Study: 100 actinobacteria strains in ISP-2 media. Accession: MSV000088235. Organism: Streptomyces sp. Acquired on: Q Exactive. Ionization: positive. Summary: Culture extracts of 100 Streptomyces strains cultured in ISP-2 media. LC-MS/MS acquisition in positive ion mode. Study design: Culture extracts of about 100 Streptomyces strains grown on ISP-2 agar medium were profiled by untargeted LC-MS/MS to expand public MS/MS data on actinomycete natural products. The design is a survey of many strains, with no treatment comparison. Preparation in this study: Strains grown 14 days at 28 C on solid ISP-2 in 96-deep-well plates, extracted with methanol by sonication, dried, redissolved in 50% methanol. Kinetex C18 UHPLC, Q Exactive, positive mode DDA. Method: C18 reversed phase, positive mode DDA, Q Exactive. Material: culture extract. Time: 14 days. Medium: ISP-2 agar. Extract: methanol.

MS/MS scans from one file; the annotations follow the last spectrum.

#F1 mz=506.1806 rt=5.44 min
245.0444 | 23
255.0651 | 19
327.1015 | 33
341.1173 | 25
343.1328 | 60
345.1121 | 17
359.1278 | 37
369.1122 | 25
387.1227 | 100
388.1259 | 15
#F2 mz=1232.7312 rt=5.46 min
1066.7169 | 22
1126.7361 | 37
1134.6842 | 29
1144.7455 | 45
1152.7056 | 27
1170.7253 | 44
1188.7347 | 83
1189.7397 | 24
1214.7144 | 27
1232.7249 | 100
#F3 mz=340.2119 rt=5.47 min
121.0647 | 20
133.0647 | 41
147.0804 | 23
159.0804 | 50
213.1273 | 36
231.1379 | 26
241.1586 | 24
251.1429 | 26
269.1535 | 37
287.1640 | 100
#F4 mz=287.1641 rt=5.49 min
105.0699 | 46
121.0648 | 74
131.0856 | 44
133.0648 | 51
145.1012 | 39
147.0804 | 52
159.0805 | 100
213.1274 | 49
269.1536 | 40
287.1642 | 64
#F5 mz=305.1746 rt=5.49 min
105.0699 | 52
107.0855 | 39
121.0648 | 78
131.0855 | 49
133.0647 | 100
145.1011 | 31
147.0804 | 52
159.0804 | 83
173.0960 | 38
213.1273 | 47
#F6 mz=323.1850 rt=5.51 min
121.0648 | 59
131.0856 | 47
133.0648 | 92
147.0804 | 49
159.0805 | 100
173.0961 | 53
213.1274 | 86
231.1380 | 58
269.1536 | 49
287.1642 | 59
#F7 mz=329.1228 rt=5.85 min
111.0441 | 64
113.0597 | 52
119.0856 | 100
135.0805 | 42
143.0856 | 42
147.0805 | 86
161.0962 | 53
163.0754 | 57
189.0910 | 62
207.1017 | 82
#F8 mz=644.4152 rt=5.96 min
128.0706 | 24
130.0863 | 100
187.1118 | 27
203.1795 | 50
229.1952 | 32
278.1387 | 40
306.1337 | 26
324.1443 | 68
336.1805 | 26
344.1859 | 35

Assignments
F1 (506.1806): Composition C28H28NO8+; not identified further. Estimated probability 0.96.
F2 (1232.7312): No confident match or formula.
F3 (340.2119): Composition C18H30NO5+; not identified further.
F4 (287.1641): Composition C18H23O3+; not identified further.
F5 (305.1746): Composition C18H25O4+; not identified further.
F6 (323.1850): Composition C18H27O5+; not identified further. Estimated probability 1.00.
F7 (329.1228): C15H21O8+; most likely C15H20O8 as [M+H]+. No structure assigned. Estimated probability 0.95.
F8 (644.4152): Fragments: 324.1443 C16H22NO6+, 203.1795 C15H23+, 130.0863 C6H12NO2+. Composition C37H58NO8+; not identified further. Estimated probability 0.98.
